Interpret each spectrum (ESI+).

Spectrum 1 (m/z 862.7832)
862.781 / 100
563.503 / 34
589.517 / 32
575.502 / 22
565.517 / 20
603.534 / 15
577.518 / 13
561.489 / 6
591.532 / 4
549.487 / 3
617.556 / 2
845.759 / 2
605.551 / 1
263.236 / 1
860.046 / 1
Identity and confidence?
Level 3: TG 51:2 | C54H100O6 | [M+NH4]+. Sum composition; the individual chains are not resolved. tR 10.5 min.
Peaks:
- 549.487 C35H65O4+
- 561.489 C36H65O4+
- 563.503 C36H67O4+
- 565.517 C36H69O4+
- 575.502 C37H67O4+
- 577.518 C37H69O4+
- 589.517 C38H69O4+
- 591.532 C38H71O4+
- 603.534 C39H71O4+
- 845.759 C54H101O6+ loss of NH3
- 862.781 precursor

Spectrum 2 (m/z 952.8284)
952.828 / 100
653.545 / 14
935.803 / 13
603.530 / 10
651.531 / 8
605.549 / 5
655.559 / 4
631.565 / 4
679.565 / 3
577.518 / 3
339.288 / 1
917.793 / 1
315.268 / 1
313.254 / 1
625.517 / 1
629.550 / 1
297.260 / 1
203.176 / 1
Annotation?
Level 3: TG 58:6 | C61H106O6 | [M+NH4]+. Only the total of carbons and double bonds is known. tR 10.6 min.
Peaks:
- 313.254 C22H33O+
- 315.268 C22H35O+
- 339.288 C21H39O3+
- 577.518 C37H69O4+
- 605.549 C39H73O4+
- 625.517 C41H69O4+
- 629.550 C41H73O4+
- 631.565 C41H75O4+
- 651.531 C43H71O4+
- 679.565 C45H75O4+
- 917.793 C61H105O5+ loss of H2O + NH3
- 935.803 C61H107O6+ loss of NH3
- 952.828 precursor

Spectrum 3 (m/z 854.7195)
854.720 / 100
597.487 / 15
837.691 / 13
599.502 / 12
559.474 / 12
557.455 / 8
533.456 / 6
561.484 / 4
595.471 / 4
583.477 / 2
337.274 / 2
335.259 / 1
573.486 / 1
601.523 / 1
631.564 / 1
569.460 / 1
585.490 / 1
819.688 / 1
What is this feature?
triacylglycerol; TG 51:6; C54H92O6; [M+NH4]+. Only the total of carbons and double bonds is known. tR 9.7 min.
Peaks:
- 335.259 C21H35O3+
- 337.274 C21H37O3+
- 533.456 C34H61O4+
- 557.455 C36H61O4+
- 559.474 C36H63O4+
- 569.460 C37H61O4+
- 573.486 C37H65O4+
- 585.490 C38H65O4+
- 595.471 C39H63O4+
- 597.487 C39H65O4+
- 599.502 C39H67O4+
- 601.523 C39H69O4+
- 631.564 C41H75O4+
- 819.688 C54H91O5+ loss of H2O + NH3
- 854.720 precursor

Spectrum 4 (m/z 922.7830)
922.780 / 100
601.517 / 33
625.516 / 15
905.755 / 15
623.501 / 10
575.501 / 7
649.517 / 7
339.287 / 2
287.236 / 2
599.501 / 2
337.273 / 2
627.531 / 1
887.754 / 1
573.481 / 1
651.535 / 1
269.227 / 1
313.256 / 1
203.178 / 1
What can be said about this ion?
triacylglycerol; TG 56:7; C59H100O6; [M+NH4]+. Sum composition; the individual chains are not resolved. tR 10.1 min.
Peaks:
- 287.236 C20H31O+
- 337.273 C21H37O3+
- 575.501 C37H67O4+
- 599.501 C39H67O4+
- 601.517 C39H69O4+
- 623.501 C41H67O4+
- 625.516 C41H69O4+
- 627.531 C41H71O4+
- 649.517 C43H69O4+
- 887.754 C59H99O5+ loss of H2O + NH3
- 905.755 C59H101O6+ loss of NH3
- 922.780 precursor

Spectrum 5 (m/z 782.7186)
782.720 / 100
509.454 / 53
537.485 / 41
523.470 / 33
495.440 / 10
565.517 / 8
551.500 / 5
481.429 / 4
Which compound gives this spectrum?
triacylglycerol; TG 45:0; C48H92O6; [M+NH4]+. tR 10.1 min.
Peaks:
- 495.440 C31H59O4+
- 509.454 C32H61O4+
- 523.470 C33H63O4+
- 537.485 C34H65O4+
- 551.500 C35H67O4+
- 565.517 C36H69O4+
- 782.720 precursor

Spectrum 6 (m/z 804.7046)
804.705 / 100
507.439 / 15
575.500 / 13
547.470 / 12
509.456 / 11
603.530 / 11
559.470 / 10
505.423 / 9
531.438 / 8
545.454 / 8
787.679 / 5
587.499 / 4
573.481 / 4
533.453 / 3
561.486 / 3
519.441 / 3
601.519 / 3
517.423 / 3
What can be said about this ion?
Lipid: TG 47:3 (C50H90O6, [M+NH4]+). tR 9.8 min.
Peaks:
- 505.423 C32H57O4+
- 507.439 C32H59O4+
- 509.456 C32H61O4+
- 517.423 C33H57O4+
- 519.441 C33H59O4+
- 531.438 C34H59O4+
- 533.453 C34H61O4+
- 545.454 C35H61O4+
- 547.470 C35H63O4+
- 559.470 C36H63O4+
- 561.486 C36H65O4+
- 575.500 C37H67O4+
- 601.519 C39H69O4+
- 787.679 C50H91O6+ loss of NH3
- 804.705 precursor

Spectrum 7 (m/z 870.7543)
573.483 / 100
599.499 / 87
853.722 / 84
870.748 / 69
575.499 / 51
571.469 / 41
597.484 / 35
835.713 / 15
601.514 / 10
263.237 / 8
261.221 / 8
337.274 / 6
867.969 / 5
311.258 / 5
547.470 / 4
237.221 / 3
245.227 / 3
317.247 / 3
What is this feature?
triacylglycerol; TG 52:5; C55H96O6; [M+NH4]+. tR 9.9 min.
Peaks:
- 261.221 C18H29O+
- 263.237 C18H31O+
- 311.258 C19H35O3+
- 337.274 C21H37O3+
- 571.469 C37H63O4+
- 597.484 C39H65O4+
- 835.713 C55H95O5+ loss of H2O + NH3
- 870.748 precursor

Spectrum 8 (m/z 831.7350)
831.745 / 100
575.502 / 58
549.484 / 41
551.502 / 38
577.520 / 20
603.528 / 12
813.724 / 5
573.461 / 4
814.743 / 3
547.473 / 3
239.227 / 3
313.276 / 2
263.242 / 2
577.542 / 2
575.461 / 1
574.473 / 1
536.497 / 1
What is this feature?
Likely formula C53H98O6 ([M+H]+, ion C53H99O6+). tR 10.3 min.
Peaks:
- 547.473 C35H63O4+
- 549.484 C35H65O4+
- 551.502 C35H67O4+
- 575.502 C37H67O4+
- 577.520 C37H69O4+
- 831.745 precursor

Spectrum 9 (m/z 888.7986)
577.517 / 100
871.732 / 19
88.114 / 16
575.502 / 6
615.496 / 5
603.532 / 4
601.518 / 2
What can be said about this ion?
Likely formula C56H102O6 ([M+NH4]+, ion C56H106NO6+). tR 9.9 min.
Peaks:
- 575.502 C37H67O4+
- 577.517 C37H69O4+

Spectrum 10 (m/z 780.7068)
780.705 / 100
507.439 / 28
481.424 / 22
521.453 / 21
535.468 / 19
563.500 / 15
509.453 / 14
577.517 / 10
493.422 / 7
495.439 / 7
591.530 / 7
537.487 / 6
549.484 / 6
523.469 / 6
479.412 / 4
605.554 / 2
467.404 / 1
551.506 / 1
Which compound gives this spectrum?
Lipid: TG 45:1 (C48H90O6, [M+NH4]+). Only the total of carbons and double bonds is known. tR 9.9 min.
Peaks:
- 479.412 C30H55O4+
- 481.424 C30H57O4+
- 495.439 C31H59O4+
- 507.439 C32H59O4+
- 509.453 C32H61O4+
- 521.453 C33H61O4+
- 537.487 C34H65O4+
- 551.506 C35H67O4+
- 563.500 C36H67O4+
- 577.517 C37H69O4+
- 605.554 C39H73O4+
- 780.705 precursor

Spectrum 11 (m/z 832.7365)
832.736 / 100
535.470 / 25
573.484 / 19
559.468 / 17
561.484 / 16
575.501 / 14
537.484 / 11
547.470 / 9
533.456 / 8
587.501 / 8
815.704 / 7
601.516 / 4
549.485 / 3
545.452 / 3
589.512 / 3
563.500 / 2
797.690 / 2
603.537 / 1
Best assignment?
The ion is C52H98NO6+. Class: Glycerolipids. tR 10.0 min.
Peaks:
- 533.456 C34H61O4+
- 535.470 C34H63O4+
- 537.484 C34H65O4+
- 547.470 C35H63O4+
- 549.485 C35H65O4+
- 563.500 C36H67O4+
- 573.484 C37H65O4+
- 575.501 C37H67O4+
- 587.501 C38H67O4+
- 601.516 C39H69O4+
- 603.537 C39H71O4+
- 832.736 precursor

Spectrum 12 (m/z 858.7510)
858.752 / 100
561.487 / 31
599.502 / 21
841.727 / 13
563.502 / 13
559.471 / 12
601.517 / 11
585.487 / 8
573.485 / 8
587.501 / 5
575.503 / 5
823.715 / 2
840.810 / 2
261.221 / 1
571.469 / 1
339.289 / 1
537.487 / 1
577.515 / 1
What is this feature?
Level 3: TG 51:4 | C54H96O6 | [M+NH4]+. tR 10.1 min.
Peaks:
- 261.221 C18H29O+
- 559.471 C36H63O4+
- 561.487 C36H65O4+
- 563.502 C36H67O4+
- 571.469 C37H63O4+
- 573.485 C37H65O4+
- 575.503 C37H67O4+
- 585.487 C38H65O4+
- 587.501 C38H67O4+
- 599.502 C39H67O4+
- 601.517 C39H69O4+
- 823.715 C54H95O5+ loss of H2O + NH3
- 841.727 C54H97O6+ loss of NH3
- 858.752 precursor

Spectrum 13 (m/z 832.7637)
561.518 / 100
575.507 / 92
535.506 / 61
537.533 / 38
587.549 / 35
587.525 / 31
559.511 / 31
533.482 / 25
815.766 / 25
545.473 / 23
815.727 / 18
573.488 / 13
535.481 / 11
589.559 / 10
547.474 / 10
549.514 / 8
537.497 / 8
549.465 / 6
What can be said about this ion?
Not annotated. tR 10.5 min.

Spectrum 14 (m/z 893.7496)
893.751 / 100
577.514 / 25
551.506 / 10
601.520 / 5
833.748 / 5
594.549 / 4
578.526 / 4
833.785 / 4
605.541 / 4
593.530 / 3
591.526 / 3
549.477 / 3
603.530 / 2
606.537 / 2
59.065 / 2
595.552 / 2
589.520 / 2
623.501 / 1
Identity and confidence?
Tentative composition C56H102NaO6+. tR 10.5 min.
Peaks:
- 551.506 C35H67O4+
- 577.514 C35H70NaO4+
- 603.530 C37H72NaO4+
- 623.501 C39H68NaO4+
- 893.751 precursor

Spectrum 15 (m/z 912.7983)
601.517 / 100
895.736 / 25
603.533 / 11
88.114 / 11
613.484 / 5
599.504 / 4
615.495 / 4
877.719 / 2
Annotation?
Likely formula C58H102O6 ([M+NH4]+, ion C58H106NO6+). Class: Glycerolipids. tR 9.7 min.
Peaks:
- 599.504 C39H67O4+
- 601.517 C39H69O4+
- 603.533 C39H71O4+
- 613.484 C39H65O5+

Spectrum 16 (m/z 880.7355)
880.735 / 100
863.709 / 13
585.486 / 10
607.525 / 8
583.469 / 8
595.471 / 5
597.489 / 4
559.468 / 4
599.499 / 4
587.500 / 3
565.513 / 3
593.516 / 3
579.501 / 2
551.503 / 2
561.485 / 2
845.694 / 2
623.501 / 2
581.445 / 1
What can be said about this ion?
Lipid: TG 53:7 (C56H94O6, [M+NH4]+). Sum composition; the individual chains are not resolved. tR 9.7 min.
Peaks:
- 551.503 C35H67O4+
- 559.468 C36H63O4+
- 561.485 C36H65O4+
- 583.469 C38H63O4+
- 585.486 C38H65O4+
- 587.500 C38H67O4+
- 593.516 C37H69O5+
- 595.471 C39H63O4+
- 597.489 C39H65O4+
- 623.501 C41H67O4+
- 863.709 C56H95O6+ loss of NH3
- 880.735 precursor

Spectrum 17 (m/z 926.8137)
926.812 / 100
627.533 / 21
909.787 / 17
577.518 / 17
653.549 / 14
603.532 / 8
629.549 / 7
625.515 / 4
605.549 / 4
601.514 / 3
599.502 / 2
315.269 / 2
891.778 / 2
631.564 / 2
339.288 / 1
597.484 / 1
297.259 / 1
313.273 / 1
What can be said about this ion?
triacylglycerol; TG 56:5; C59H104O6; [M+NH4]+. Sum composition; the individual chains are not resolved. tR 10.5 min.
Peaks:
- 297.259 C22H33+
- 315.269 C22H35O+
- 339.288 C21H39O3+
- 577.518 C37H69O4+
- 597.484 C39H65O4+
- 599.502 C39H67O4+
- 603.532 C39H71O4+
- 605.549 C39H73O4+
- 627.533 C41H71O4+
- 629.549 C41H73O4+
- 631.564 C41H75O4+
- 653.549 C43H73O4+
- 891.778 C59H103O5+ loss of H2O + NH3
- 909.787 C59H105O6+ loss of NH3
- 926.812 precursor

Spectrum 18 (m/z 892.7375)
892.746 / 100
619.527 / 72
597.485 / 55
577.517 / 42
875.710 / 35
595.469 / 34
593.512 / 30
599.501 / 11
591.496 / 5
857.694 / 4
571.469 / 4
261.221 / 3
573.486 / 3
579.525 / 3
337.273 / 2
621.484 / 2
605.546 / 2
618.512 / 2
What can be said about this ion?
[M+NH4]+ of TG 54:8, C57H94O6 (rule-based lipid annotation). tR 9.7 min.
Peaks:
- 261.221 C18H29O+
- 571.469 C37H63O4+
- 573.486 C37H65O4+
- 577.517 C37H69O4+
- 591.496 C37H67O5+
- 593.512 C37H69O5+
- 595.469 C39H63O4+
- 597.485 C39H65O4+
- 599.501 C39H67O4+
- 619.527 C39H71O5+
- 875.710 C57H95O6+ loss of NH3
- 892.746 precursor

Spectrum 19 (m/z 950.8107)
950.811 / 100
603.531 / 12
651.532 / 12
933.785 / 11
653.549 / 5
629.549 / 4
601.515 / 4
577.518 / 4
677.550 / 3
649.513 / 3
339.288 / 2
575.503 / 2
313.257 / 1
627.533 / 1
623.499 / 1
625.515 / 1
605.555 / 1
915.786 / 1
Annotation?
triacylglycerol; TG 58:7; C61H104O6; [M+NH4]+. tR 10.4 min.
Peaks:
- 339.288 C21H39O3+
- 575.503 C37H67O4+
- 577.518 C37H69O4+
- 601.515 C39H69O4+
- 603.531 C39H71O4+
- 627.533 C41H71O4+
- 629.549 C41H73O4+
- 651.532 C43H71O4+
- 653.549 C43H73O4+
- 677.550 C45H73O4+
- 933.785 C61H105O6+ loss of NH3
- 950.811 precursor

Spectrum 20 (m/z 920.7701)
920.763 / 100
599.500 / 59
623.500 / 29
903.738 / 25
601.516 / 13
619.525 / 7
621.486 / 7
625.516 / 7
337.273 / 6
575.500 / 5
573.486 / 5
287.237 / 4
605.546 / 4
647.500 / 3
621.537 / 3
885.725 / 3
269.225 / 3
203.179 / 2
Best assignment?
Level 3: TG 56:8 | C59H98O6 | [M+NH4]+. Only the total of carbons and double bonds is known. tR 10.0 min.
Peaks:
- 269.225 C20H29+
- 287.237 C20H31O+
- 337.273 C21H37O3+
- 573.486 C37H65O4+
- 575.500 C37H67O4+
- 599.500 C39H67O4+
- 601.516 C39H69O4+
- 621.486 C41H65O4+
- 623.500 C41H67O4+
- 625.516 C41H69O4+
- 647.500 C43H67O4+
- 903.738 C59H99O6+ loss of NH3
- 920.763 precursor

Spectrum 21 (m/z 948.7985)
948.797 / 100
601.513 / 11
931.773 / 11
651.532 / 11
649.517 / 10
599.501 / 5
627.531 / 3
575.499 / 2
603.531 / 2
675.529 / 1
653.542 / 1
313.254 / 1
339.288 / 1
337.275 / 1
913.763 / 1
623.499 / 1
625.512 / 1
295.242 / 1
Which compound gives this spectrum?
Lipid: TG 58:8 (C61H102O6, [M+NH4]+). tR 10.2 min.
Peaks:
- 295.242 C22H31+
- 313.254 C22H33O+
- 337.275 C21H37O3+
- 339.288 C21H39O3+
- 599.501 C39H67O4+
- 603.531 C39H71O4+
- 627.531 C41H71O4+
- 649.517 C43H69O4+
- 651.532 C43H71O4+
- 653.542 C42H71NO4+•
- 913.763 C61H101O5+ loss of H2O + NH3
- 931.773 C61H103O6+ loss of NH3
- 948.797 precursor

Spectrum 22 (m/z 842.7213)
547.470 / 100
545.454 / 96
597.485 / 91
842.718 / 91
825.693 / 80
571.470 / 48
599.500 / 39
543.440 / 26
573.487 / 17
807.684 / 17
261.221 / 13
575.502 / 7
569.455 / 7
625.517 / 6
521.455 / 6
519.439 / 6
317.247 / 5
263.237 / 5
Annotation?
Level 3: TG 50:5 | C53H92O6 | [M+NH4]+. Only the total of carbons and double bonds is known. tR 9.7 min.
Peaks:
- 261.221 C18H29O+
- 263.237 C18H31O+
- 317.247 C21H33O2+
- 519.439 C33H59O4+
- 521.455 C33H61O4+
- 543.440 C35H59O4+
- 545.454 C35H61O4+
- 547.470 C35H63O4+
- 569.455 C37H61O4+
- 571.470 C37H63O4+
- 573.487 C37H65O4+
- 575.502 C37H67O4+
- 597.485 C39H65O4+
- 599.500 C39H67O4+
- 625.517 C41H69O4+
- 807.684 C53H91O5+ loss of H2O + NH3
- 825.693 C53H93O6+ loss of NH3
- 842.718 precursor

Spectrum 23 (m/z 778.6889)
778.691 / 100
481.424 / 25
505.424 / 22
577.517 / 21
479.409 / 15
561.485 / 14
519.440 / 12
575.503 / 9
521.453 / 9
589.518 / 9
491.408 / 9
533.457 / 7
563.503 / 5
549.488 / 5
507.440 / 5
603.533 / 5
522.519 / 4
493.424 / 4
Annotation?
[M+NH4]+ of TG 45:2, C48H88O6 (rule-based lipid annotation). Sum composition; the individual chains are not resolved. tR 9.7 min.
Peaks:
- 479.409 C30H55O4+
- 481.424 C30H57O4+
- 491.408 C31H55O4+
- 493.424 C31H57O4+
- 505.424 C32H57O4+
- 507.440 C32H59O4+
- 519.440 C33H59O4+
- 521.453 C33H61O4+
- 533.457 C34H61O4+
- 549.488 C35H65O4+
- 561.485 C36H65O4+
- 563.503 C36H67O4+
- 575.503 C37H67O4+
- 577.517 C37H69O4+
- 589.518 C38H69O4+
- 603.533 C39H71O4+
- 778.691 precursor

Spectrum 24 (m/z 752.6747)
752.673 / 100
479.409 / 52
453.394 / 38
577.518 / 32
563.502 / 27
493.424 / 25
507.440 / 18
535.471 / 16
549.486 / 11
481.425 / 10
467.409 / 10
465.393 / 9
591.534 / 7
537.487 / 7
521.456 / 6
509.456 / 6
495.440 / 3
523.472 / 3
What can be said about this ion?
triacylglycerol; TG 43:1; C46H86O6; [M+NH4]+. Sum composition; the individual chains are not resolved. tR 9.6 min.
Peaks:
- 453.394 C28H53O4+
- 465.393 C29H53O4+
- 467.409 C29H55O4+
- 479.409 C30H55O4+
- 481.425 C30H57O4+
- 493.424 C31H57O4+
- 495.440 C31H59O4+
- 507.440 C32H59O4+
- 509.456 C32H61O4+
- 521.456 C33H61O4+
- 523.472 C33H63O4+
- 535.471 C34H63O4+
- 537.487 C34H65O4+
- 549.486 C35H65O4+
- 563.502 C36H67O4+
- 577.518 C37H69O4+
- 591.534 C38H71O4+
- 752.673 precursor

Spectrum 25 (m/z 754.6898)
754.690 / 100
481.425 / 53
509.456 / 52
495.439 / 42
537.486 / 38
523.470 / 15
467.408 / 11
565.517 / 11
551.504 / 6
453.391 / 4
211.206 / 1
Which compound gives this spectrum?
Level 3: TG 43:0 | C46H88O6 | [M+NH4]+. Sum composition; the individual chains are not resolved. tR 9.9 min.
Peaks:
- 453.391 C28H53O4+
- 467.408 C29H55O4+
- 481.425 C30H57O4+
- 495.439 C31H59O4+
- 509.456 C32H61O4+
- 523.470 C33H63O4+
- 537.486 C34H65O4+
- 551.504 C35H67O4+
- 565.517 C36H69O4+
- 754.690 precursor

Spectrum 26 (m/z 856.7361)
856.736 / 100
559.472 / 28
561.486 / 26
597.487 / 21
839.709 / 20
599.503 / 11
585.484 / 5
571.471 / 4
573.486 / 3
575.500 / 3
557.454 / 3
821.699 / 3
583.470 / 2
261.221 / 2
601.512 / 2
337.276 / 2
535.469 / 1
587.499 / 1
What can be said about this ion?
[M+NH4]+ of TG 51:5, C54H94O6 (rule-based lipid annotation). tR 9.9 min.
Peaks:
- 261.221 C18H29O+
- 535.469 C34H63O4+
- 557.454 C36H61O4+
- 559.472 C36H63O4+
- 561.486 C36H65O4+
- 571.471 C37H63O4+
- 573.486 C37H65O4+
- 575.500 C37H67O4+
- 583.470 C38H63O4+
- 585.484 C38H65O4+
- 597.487 C39H65O4+
- 599.503 C39H67O4+
- 821.699 C54H93O5+ loss of H2O + NH3
- 839.709 C54H95O6+ loss of NH3
- 856.736 precursor

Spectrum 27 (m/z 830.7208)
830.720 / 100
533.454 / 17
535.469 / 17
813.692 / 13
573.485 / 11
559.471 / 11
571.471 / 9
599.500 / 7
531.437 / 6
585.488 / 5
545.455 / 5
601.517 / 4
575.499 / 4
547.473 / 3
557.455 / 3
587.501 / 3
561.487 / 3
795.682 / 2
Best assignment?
Level 3: TG 49:4 | C52H92O6 | [M+NH4]+. tR 9.8 min.
Peaks:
- 531.437 C34H59O4+
- 533.454 C34H61O4+
- 535.469 C34H63O4+
- 545.455 C35H61O4+
- 547.473 C35H63O4+
- 557.455 C36H61O4+
- 559.471 C36H63O4+
- 561.487 C36H65O4+
- 571.471 C37H63O4+
- 573.485 C37H65O4+
- 585.488 C38H65O4+
- 587.501 C38H67O4+
- 599.500 C39H67O4+
- 601.517 C39H69O4+
- 795.682 C52H91O5+ loss of H2O + NH3
- 813.692 C52H93O6+ loss of NH3
- 830.720 precursor

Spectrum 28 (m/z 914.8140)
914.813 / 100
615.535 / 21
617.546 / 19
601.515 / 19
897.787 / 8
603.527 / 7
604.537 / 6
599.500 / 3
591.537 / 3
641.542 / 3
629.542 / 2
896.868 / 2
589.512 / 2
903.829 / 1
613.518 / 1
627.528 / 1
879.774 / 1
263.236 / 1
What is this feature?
triacylglycerol; TG 55:4; C58H104O6; [M+NH4]+. tR 10.6 min.
Peaks:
- 263.236 C18H31O+
- 591.537 C38H71O4+
- 599.500 C39H67O4+
- 601.515 C39H69O4+
- 613.518 C40H69O4+
- 615.535 C40H71O4+
- 641.542 C41H71NO4+•
- 897.787 C58H105O6+ loss of NH3
- 914.813 precursor

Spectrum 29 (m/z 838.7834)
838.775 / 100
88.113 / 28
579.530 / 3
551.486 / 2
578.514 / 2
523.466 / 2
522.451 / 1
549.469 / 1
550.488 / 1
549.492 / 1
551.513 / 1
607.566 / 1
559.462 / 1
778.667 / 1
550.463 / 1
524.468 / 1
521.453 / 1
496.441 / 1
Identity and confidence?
No confident match or formula. tR 10.0 min.

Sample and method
Source: Homo sapiens
Treatment: before acute exercise
Method: QTOF positive mode
Material: subcutaneous adipose tissue
Data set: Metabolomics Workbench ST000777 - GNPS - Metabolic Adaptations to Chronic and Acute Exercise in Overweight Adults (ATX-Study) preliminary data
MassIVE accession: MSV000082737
